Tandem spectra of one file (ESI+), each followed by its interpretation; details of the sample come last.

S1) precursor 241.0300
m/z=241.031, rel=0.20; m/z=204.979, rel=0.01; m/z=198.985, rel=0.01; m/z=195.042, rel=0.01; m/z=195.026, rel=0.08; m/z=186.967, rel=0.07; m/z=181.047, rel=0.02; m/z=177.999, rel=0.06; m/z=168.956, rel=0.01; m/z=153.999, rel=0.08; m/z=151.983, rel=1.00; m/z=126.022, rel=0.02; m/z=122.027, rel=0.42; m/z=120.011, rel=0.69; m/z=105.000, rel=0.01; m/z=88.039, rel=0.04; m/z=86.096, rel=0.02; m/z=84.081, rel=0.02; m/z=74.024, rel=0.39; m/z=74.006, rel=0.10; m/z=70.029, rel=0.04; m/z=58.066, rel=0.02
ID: Putatively Cystine (C6H12N2O4S2, [M+H]+): NC(CSSCC(N)C(=O)O)C(=O)O. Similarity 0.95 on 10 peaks. Retention time: 0.3 min.
Peak formulas, by exact mass: 74.006 C2H4NS+ (C4H9NO4S lost) | 74.024 C2H4NO2+ (C4H9NO2S2 lost) | 88.039 C3H6NO2+ (C3H7NO2S2 lost) | 105.000 C3H5O2S+ (C3H8N2O2S lost) | 120.011 C3H6NO2S+ (C3H7NO2S lost) | 122.027 C3H8NO2S+ (C3H5NO2S lost) | 151.983 C3H6NO2S2+ (C3H7NO2 lost) | 153.999 C3H8NO2S2+ (C3H5NO2 lost) | 177.999 C5H8NO2S2+ (CH5NO2 lost) | 195.026 C5H11N2O2S2+ (CH2O2 lost) | 241.031 precursor

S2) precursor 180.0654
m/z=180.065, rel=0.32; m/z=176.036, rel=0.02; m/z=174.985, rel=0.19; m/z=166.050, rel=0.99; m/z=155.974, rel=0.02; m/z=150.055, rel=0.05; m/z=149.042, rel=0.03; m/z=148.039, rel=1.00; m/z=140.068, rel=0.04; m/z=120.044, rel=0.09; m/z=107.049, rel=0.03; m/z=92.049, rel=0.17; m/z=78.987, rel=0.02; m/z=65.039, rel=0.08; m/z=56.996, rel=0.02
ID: Ion formula probably C9H10NO3+. Retention time: 3.1 min.
Peak formulas, by exact mass: 65.039 C5H5+ (C4H5NO3 lost) | 92.049 C6H6N+ (C3H4O3 lost) | 120.044 C7H6NO+ (C2H4O2 lost) | 148.039 C8H6NO2+ (CH4O lost) | 150.055 C8H8NO2+ (CH2O lost) | 166.050 C8H8NO3+ (CH2 lost) | 180.065 precursor

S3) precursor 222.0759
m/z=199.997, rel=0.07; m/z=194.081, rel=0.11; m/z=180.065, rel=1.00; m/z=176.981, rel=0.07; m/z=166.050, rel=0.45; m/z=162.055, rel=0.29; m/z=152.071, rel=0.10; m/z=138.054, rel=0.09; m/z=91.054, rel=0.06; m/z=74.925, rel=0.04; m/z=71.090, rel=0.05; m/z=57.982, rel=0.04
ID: Ion formula probably C11H12NO4+. Retention time: 3.3 min.
Peak formulas, by exact mass: 91.054 C7H7+ (C4H5NO4 lost) | 138.054 C7H8NO2+ (C4H4O2 lost) | 152.071 C8H10NO2+ (C3H2O2 lost) | 162.055 C9H8NO2+ (C2H4O2 lost) | 166.050 C8H8NO3+ (C3H4O lost) | 180.065 C9H10NO3+ (C2H2O lost) | 194.081 C10H12NO3+ (CO lost)

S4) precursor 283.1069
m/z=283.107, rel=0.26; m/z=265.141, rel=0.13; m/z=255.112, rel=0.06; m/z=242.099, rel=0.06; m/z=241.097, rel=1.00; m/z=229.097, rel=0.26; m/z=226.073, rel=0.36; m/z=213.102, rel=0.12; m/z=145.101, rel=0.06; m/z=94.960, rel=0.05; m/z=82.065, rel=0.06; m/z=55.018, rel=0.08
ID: Ion formula probably C16H15N2O3+. This ion alone may not settle the call. Retention time: 3.5 min.
Peak formulas, by exact mass: 55.018 C3H3O+ | 82.065 C5H8N+ | 213.102 C13H13N2O+ (C3H2O2 lost) | 226.073 C13H10N2O2+• | 229.097 C13H13N2O2+ (C3H2O lost) | 241.097 C14H13N2O2+ (C2H2O lost) | 255.112 C15H15N2O2+ (CO lost) | 283.107 precursor

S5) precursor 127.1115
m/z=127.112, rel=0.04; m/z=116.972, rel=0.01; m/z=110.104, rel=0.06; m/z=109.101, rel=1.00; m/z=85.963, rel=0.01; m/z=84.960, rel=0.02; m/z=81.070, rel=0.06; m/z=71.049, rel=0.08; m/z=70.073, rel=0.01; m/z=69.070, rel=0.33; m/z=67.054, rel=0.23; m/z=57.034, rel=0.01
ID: Composition C8H15O+; not identified further. Retention time: 3.9 min.
Peak formulas, by exact mass: 67.054 C5H7+ (C3H8O lost) | 69.070 C5H9+ (C3H6O lost) | 71.049 C4H7O+ (C4H8 lost) | 81.070 C6H9+ (C2H6O lost) | 109.101 C8H13+ (H2O lost) | 127.112 precursor
Structure candidates for C8H14O [M+H]+, most likely first: 0.32 sulcatone, CC(=O)CCC=C(C)C | 0.05 5-Octen-2-one, CCC=CCCC(C)=O | 0.05 5-Methyl-5-hepten-2-one, CC=C(C)CCC(C)=O | 0.58 not listed

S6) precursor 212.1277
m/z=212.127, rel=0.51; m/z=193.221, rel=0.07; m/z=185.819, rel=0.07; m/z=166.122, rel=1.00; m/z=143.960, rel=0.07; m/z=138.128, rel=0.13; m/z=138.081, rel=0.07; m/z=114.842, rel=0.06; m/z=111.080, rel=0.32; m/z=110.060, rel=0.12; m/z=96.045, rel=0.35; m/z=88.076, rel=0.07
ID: Composition C11H18NO3+; not identified further. Retention time: 4.1 min.
Peak formulas, by exact mass: 88.076 C4H10NO+ (C7H8O2 lost) | 96.045 C5H6NO+ (C6H12O2 lost) | 110.060 C6H8NO+ (C5H10O2 lost) | 111.080 C7H11O+ (C4H7NO2 lost) | 138.128 C9H16N+ (C2H2O3 lost) | 166.122 C10H16NO+ (CH2O2 lost) | 212.127 precursor

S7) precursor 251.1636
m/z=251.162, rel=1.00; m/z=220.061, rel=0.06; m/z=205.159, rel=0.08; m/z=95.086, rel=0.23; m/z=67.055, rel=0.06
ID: Composition C15H23O3+; not identified further. Retention time: 4.1 min.
Peak formulas, by exact mass: 67.055 C5H7+ (C10H16O3 lost) | 95.086 C7H11+ (C8H12O3 lost) | 205.159 C14H21O+ (CH2O2 lost) | 251.162 precursor

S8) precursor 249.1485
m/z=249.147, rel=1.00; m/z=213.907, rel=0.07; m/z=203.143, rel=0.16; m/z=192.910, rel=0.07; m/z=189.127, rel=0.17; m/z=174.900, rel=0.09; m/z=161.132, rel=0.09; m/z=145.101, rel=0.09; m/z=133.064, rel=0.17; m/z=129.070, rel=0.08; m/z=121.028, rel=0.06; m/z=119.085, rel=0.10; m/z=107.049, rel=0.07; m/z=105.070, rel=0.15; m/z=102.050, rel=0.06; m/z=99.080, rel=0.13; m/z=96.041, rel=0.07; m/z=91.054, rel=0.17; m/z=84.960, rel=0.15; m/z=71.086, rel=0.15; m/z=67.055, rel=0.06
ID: Composition C15H21O3+; not identified further. Retention time: 4.2 min.
Peak formulas, by exact mass: 67.055 C5H7+ (C10H14O3 lost) | 71.086 C5H11+ (C10H10O3 lost) | 91.054 C7H7+ (C8H14O3 lost) | 99.080 C6H11O+ (C9H10O2 lost) | 105.070 C8H9+ (C7H12O3 lost) | 107.049 C7H7O+ (C8H14O2 lost) | 119.085 C9H11+ (C6H10O3 lost) | 121.028 C7H5O2+ (C8H16O lost) | 129.070 C10H9+ (C5H12O3 lost) | 133.064 C9H9O+ (C6H12O2 lost) | 145.101 C11H13+ (C4H8O3 lost) | 161.132 C12H17+ (C3H4O3 lost) | 189.127 C13H17O+ (C2H4O2 lost) | 203.143 C14H19O+ (CH2O2 lost) | 249.147 precursor
Structure candidates for C15H20O3 [M+H]+, most likely first: 0.33 3-(4-hexanoylphenyl)propanoic acid, CCCCCC(=O)c1ccc(CCC(=O)O)cc1 | 0.18 CCCCCC(=O)C=CC1=CCC2OC(=O)CC12 | 0.49 not listed

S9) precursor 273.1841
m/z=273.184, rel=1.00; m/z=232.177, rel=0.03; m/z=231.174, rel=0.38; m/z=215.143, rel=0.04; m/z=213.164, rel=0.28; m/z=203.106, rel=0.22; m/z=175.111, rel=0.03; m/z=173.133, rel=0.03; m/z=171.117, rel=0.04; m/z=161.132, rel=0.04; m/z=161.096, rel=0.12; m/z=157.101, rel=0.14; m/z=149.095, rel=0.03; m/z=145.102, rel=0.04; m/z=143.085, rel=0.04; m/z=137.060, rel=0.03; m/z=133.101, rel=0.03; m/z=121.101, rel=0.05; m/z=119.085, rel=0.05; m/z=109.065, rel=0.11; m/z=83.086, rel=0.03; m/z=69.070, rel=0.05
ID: Composition C18H25O2+; not identified further. Retention time: 4.8 min.
Peak formulas, by exact mass: 69.070 C5H9+ | 83.086 C6H11+ (C12H14O2 lost) | 109.065 C7H9O+ (C11H16O lost) | 119.085 C9H11+ (C9H14O2 lost) | 121.101 C9H13+ (C9H12O2 lost) | 133.101 C10H13+ (C8H12O2 lost) | 137.060 C8H9O2+ (C10H16 lost) | 143.085 C11H11+ (C7H14O2 lost) | 145.102 C11H13+ (C7H12O2 lost) | 149.095 C10H13O+ (C8H12O lost) | 157.101 C12H13+ (C6H12O2 lost) | 161.096 C11H13O+ (C7H12O lost) | 161.132 C12H17+ (C6H8O2 lost) | 171.117 C13H15+ (C5H10O2 lost) | 173.133 C13H17+ (C5H8O2 lost) | 175.111 C12H15O+ (C6H10O lost) | 203.106 C13H15O2+ (C5H10 lost) | 213.164 C16H21+ (C2H4O2 lost) | 215.143 C15H19O+ (C3H6O lost) | 231.174 C16H23O+ (C2H2O lost) | 273.184 precursor

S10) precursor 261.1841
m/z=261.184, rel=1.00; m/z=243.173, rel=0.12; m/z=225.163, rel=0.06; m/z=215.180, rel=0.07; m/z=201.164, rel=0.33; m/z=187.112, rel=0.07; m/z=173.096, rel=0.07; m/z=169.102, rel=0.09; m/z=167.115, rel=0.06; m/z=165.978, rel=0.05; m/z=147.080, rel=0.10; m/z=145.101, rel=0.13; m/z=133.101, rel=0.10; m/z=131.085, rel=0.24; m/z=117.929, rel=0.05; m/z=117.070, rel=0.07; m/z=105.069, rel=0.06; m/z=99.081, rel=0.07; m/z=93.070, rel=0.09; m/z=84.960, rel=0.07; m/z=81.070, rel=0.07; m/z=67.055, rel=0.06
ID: Composition C17H25O2+; not identified further. Retention time: 5.2 min.
Peak formulas, by exact mass: 67.055 C5H7+ (C12H18O2 lost) | 81.070 C6H9+ (C11H16O2 lost) | 93.070 C7H9+ (C10H16O2 lost) | 99.081 C6H11O+ (C11H14O lost) | 105.069 C8H9+ (C9H16O2 lost) | 117.070 C9H9+ (C8H16O2 lost) | 131.085 C10H11+ (C7H14O2 lost) | 133.101 C10H13+ (C7H12O2 lost) | 145.101 C11H13+ (C6H12O2 lost) | 147.080 C10H11O+ (C7H14O lost) | 173.096 C12H13O+ (C5H12O lost) | 187.112 C13H15O+ (C4H10O lost) | 201.164 C15H21+ (C2H4O2 lost) | 215.180 C16H23+ (CH2O2 lost) | 225.163 C17H21+ (2 H2O lost) | 261.184 precursor

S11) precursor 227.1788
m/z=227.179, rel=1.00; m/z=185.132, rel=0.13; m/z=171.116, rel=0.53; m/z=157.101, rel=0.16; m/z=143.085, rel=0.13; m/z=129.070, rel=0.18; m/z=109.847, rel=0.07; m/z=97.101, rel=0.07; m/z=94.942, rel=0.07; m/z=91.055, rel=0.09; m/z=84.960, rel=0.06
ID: Composition C17H23+; not identified further. Retention time: 5.8 min.
Peak formulas, by exact mass: 91.055 C7H7+ (C10H16 lost) | 97.101 C7H13+ (C10H10 lost) | 129.070 C10H9+ (C7H14 lost) | 143.085 C11H11+ (C6H12 lost) | 157.101 C12H13+ (C5H10 lost) | 171.116 C13H15+ (C4H8 lost) | 185.132 C14H17+ (C3H6 lost) | 227.179 precursor
Structure candidates for C17H24O [M+H-H2O]+, most likely first: 0.09 Cc1ccc2c(c1)CCC(C)(O)CCC1(C)CC21 | 0.06 1,1,4a,6-tetramethyl-3,4,9,9a-tetrahydro-2H-fluoren-9-ol, Cc1ccc2c(c1)C1(C)CCCC(C)(C)C1C2O | 0.05 CC1(C)CCC(C)(C)c2cc3c(cc21)CCC3O | 0.80 not listed

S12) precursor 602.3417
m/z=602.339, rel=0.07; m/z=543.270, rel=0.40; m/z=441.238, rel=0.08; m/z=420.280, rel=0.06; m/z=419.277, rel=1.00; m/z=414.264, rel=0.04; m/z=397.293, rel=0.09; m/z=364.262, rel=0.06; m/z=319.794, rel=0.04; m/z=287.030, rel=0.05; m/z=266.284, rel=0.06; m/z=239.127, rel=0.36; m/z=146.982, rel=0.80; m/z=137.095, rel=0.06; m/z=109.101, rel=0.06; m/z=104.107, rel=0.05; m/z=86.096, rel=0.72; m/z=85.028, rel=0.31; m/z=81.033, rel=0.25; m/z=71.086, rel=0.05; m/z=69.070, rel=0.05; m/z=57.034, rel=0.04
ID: [M+Na]+ of PC 20:1;O, C28H54NO9P. Retention time: 6.4 min.
Peak formulas, by exact mass: 69.070 C5H9+ | 71.086 C5H11+ | 81.033 C5H5O+ | 85.028 C4H5O2+ | 86.096 C5H12N+ | 104.107 C5H14NO+ | 109.101 C8H13+ | 137.095 C9H13O+ | 146.982 C2H5NaO4P+ | 239.127 C13H19O4+ | 266.284 C18H36N+ | 364.262 C25H34NO+ | 414.264 C25H36NO4+ (C3H18NaO5P lost) | 419.277 C23H40NaO5+ (C5H14NO4P lost) | 441.238 C21H39NaO6P+ (C7H15NO3 lost) | 543.270 C25H45NaO9P+ (C3H9N lost) | 602.339 precursor

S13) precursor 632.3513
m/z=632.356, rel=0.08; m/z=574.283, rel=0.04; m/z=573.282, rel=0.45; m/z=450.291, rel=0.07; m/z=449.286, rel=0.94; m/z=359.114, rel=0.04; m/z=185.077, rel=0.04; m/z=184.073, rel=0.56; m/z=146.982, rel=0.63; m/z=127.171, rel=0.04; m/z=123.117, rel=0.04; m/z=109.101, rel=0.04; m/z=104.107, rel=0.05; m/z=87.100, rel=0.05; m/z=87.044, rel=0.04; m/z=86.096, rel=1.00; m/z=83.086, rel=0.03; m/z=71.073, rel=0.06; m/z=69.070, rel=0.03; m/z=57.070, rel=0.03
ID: Tentative: PC 21:1;O2 (C29H56NO10P, [M+Na]+). Belongs to phosphatidylcholine. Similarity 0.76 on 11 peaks. Retention time: 6.4 min.
Peak formulas, by exact mass: 83.086 C6H11+ | 86.096 C5H12N+ | 87.044 C4H7O2+ | 104.107 C5H14NO+ | 109.101 C8H13+ | 146.982 C2H5NaO4P+ | 449.286 C24H42NaO6+ (C5H14NO4P lost) | 632.356 precursor

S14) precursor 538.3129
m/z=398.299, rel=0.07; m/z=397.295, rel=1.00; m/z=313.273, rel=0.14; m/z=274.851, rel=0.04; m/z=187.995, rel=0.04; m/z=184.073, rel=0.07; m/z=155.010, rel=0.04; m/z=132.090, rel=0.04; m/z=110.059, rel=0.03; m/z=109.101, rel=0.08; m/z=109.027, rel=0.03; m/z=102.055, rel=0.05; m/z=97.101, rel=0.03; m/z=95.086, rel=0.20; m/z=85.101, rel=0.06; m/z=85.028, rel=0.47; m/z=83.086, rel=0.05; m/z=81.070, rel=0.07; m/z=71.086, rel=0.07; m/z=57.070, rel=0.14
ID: Composition C25H49NO9P+; not identified further. Likely class: Glycerophospholipids. Retention time: 6.4 min.
Peak formulas, by exact mass: 57.070 C4H9+ | 71.086 C5H11+ | 81.070 C6H9+ | 83.086 C6H11+ | 85.028 C4H5O2+ | 85.101 C6H13+ | 95.086 C7H11+ | 102.055 C4H8NO2+ | 109.101 C8H13+ | 155.010 C3H8O5P+ | 184.073 C5H15NO4P+ | 313.273 C19H37O3+ | 397.295 C23H41O5+ (C2H8NO4P lost)

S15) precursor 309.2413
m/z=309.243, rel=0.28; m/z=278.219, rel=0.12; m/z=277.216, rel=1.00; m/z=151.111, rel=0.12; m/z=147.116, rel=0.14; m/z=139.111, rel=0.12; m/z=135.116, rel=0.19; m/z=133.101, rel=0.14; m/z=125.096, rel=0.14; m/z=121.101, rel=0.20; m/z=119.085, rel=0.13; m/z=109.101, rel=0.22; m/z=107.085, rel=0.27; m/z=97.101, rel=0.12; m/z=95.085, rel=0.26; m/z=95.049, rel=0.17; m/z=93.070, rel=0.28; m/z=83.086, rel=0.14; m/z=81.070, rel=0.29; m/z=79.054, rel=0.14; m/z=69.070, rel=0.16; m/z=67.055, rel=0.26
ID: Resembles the [M+H-H2O]+ spectrum of FA 18:1;O methyl ester (m/z 295.2632); the precursor differs by +O -H2. Ion formula C19H33O3+. Probably CH2 oxidized to a carbonyl; the site is not known. The link is tentative. Retention time: 6.7 min.
Peak formulas, by exact mass: 67.055 C5H7+ | 69.070 C5H9+ | 79.054 C6H7+ | 81.070 C6H9+ | 83.086 C6H11+ | 93.070 C7H9+ | 95.049 C6H7O+ | 95.085 C7H11+ | 97.101 C7H13+ | 107.085 C8H11+ | 109.101 C8H13+ | 119.085 C9H11+ (C10H22O3 lost) | 121.101 C9H13+ (C10H20O3 lost) | 125.096 C8H13O+ (C11H20O2 lost) | 133.101 C10H13+ (C9H20O3 lost) | 135.116 C10H15+ (C9H18O3 lost) | 139.111 C9H15O+ (C10H18O2 lost) | 147.116 C11H15+ (C8H18O3 lost) | 151.111 C10H15O+ (C9H18O2 lost) | 277.216 C18H29O2+ (CH4O lost) | 309.243 precursor

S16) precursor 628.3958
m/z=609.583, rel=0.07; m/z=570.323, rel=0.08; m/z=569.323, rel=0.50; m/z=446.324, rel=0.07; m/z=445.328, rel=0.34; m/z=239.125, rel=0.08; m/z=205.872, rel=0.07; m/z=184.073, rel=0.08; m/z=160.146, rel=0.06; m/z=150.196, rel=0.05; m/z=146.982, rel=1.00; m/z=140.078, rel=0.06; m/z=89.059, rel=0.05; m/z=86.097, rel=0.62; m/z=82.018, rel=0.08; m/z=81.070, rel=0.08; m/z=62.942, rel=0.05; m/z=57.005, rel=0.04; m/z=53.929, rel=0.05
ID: C31H60NNaO8P+; most likely C31H60NO8P as [M+Na]+. No structure assigned. Likely class: Glycerophospholipids. Retention time: 7.0 min.
Peak formulas, by exact mass: 81.070 C6H9+ | 86.097 C5H12N+ | 146.982 C2H5NaO4P+ | 239.125 C11H20NaO4+ | 445.328 C26H46NaO4+ (C5H14NO4P lost) | 446.324 C25H45NNaO4+ (C6H15O4P lost)

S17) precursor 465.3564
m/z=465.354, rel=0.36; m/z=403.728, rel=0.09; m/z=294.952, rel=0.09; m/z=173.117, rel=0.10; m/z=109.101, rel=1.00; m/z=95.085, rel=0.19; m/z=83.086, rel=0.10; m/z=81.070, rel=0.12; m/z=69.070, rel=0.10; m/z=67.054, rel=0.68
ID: Formula C28H48O5 ([M+H]+), rings plus double bonds: 5. No structure assigned. Retention time: 8.5 min.
Peak formulas, by exact mass: 67.054 C5H7+ | 69.070 C5H9+ | 81.070 C6H9+ | 83.086 C6H11+ | 95.085 C7H11+ | 109.101 C8H13+ | 173.117 C9H17O3+ | 465.354 precursor

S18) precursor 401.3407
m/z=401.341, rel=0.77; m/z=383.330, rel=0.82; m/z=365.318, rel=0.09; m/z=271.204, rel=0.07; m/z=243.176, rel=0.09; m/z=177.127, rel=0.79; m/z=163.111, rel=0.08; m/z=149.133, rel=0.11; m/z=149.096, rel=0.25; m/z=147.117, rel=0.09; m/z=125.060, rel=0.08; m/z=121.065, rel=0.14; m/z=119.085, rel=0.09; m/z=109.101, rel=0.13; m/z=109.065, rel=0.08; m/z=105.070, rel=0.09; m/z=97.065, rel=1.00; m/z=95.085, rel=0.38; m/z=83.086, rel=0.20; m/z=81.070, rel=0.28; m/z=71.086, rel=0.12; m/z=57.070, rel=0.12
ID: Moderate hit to 7-alpha-hydroxy-4-cholesten-3-one, CC(C)CCCC(C)C1CCC2C3C(O)CC4=CC(=O)CCC4(C)C3CCC12C; C27H44O2 as [M+H]+. The formula is firmer than the structure. Alternative with the same formula: 7alpha-Hydroxy-4-cholesten-3-one (CC(C)CCCC(C)C1CCC2C3C(O)C=C4CC(=O)CCC4(C)C3CCC12C). Compound class: Lipids and lipid-like molecules > Steroids and steroid derivatives. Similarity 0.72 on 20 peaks. Retention time: 8.6 min.
Peak formulas, by exact mass: 71.086 C5H11+ | 81.070 C6H9+ | 83.086 C6H11+ | 95.085 C7H11+ | 97.065 C6H9O+ | 105.070 C8H9+ | 109.101 C8H13+ | 119.085 C9H11+ | 121.065 C8H9O+ | 125.060 C7H9O2+ | 149.096 C10H13O+ | 163.111 C11H15O+ | 177.127 C12H17O+ | 383.330 C27H43O+ (H2O lost) | 401.341 precursor

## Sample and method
Organism or sample type: Mus musculus
MS platform: Q Exactive
Study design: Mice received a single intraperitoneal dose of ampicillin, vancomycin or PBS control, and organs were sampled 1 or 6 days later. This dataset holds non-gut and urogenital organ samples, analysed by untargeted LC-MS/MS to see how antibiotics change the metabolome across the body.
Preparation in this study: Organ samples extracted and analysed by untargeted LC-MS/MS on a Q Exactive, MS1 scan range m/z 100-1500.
Sample metadata: sex: female
Project: ABX 3D Mouse Plates 22-28
Tags: 3DMouse
Repository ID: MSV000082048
